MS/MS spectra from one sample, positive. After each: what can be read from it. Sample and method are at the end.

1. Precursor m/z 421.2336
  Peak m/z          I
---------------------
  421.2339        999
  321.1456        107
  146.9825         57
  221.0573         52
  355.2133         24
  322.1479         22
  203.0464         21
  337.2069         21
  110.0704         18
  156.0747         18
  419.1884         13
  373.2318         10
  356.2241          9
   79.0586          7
Level 3: C18H39O7P | [M+Na]+ | Tri(butoxyethyl)phosphate or isomer | CCCCOCCOP(=O)(OCCOCCCC)OCCOCCCC. RT 357 s.
Peak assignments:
m/z 146.9825 C2H5NaO4P+
m/z 321.1456 C12H27NaO6P+
m/z 421.2339 C18H39NaO7P+ (precursor)

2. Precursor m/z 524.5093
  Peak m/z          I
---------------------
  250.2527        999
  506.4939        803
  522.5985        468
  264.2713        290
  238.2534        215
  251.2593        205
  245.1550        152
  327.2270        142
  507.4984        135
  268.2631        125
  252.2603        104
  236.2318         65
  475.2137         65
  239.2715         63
Likely formula C33H65NO3 ([M+H]+, ion C33H66NO3+). (p = 0.95). RT 568 s.
Peak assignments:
m/z 238.2534 C16H32N+
m/z 250.2527 C17H32N+
m/z 264.2713 C18H34N+
m/z 268.2631 C17H34NO+
m/z 506.4939 C33H64NO2+ (H2O lost)

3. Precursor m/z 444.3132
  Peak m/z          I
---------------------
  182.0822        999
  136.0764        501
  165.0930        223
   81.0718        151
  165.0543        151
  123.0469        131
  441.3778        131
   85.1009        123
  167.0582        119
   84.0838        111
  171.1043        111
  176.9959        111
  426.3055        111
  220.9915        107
Ion formula C27H42NO4+; adduct and structure open. (p = 0.91). RT 393 s.
Peak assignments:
m/z 85.1009 C6H13+
m/z 136.0764 C8H10NO+
m/z 165.0543 C9H9O3+
m/z 165.0930 C10H13O2+
m/z 182.0822 C9H12NO3+
m/z 426.3055 C27H40NO3+ (H2O lost)

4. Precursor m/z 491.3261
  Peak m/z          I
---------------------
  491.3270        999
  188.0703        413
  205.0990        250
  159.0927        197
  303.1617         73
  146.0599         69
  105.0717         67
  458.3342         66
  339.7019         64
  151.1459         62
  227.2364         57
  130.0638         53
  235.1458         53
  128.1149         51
Likely formula C29H44N2O3 ([M+Na]+, ion C29H44N2NaO3+). Another ion of the same compound would help confirm this. (p = 0.92). RT 439 s.
Peak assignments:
m/z 130.0638 C7H9NNa+
m/z 146.0599 C9H8NO+
m/z 159.0927 C10H11N2+
m/z 227.2364 C15H31O+
m/z 491.3270 C29H44N2NaO3+ (precursor)

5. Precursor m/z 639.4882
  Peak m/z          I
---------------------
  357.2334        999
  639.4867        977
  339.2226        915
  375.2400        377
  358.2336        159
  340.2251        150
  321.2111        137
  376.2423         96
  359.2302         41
No annotation. RT 382 s.

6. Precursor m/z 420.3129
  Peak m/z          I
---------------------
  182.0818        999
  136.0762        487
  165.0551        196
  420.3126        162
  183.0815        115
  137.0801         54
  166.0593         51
C25H41NO4, [M+H]+: Tyr-C16:0 or an isomer (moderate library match). CCCCCCCCCCCCCCCC(=O)NC(Cc1ccc(O)cc1)C(=O)O Chain, branch and double-bond positions are not determined. RT 402 s.
Peak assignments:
m/z 136.0762 C8H10NO+
m/z 165.0551 C9H9O3+
m/z 182.0818 C9H12NO3+
m/z 183.0815 C13H11O+
m/z 420.3126 C25H42NO4+ (precursor)

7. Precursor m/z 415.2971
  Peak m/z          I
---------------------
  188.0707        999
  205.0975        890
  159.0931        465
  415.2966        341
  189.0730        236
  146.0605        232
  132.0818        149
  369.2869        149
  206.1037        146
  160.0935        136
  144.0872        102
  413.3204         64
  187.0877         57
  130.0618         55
Formula C25H38N2O3, ion [M+H]+. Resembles Trp-C14:0 (CCCCCCCCCCCCCC(=O)NC(Cc1c[nH]c2ccccc12)C(=O)O) but not peak for peak; possibly an isomer. The spectrum does not place double bonds or branches. RT 398 s.
Peak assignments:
m/z 132.0818 C9H10N+
m/z 146.0605 C9H8NO+
m/z 159.0931 C10H11N2+
m/z 187.0877 C11H11N2O+
m/z 188.0707 C11H10NO2+
m/z 205.0975 C11H13N2O2+
m/z 415.2966 C25H39N2O3+ (precursor)

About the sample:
Organism: Homo sapiens
MS platform: impact
Material: feces
Time: day 6
Clinical group: healthy
Method: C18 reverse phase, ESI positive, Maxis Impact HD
Extract: ethanol-water (9:1)
Title: Malawi Legume Study
MassIVE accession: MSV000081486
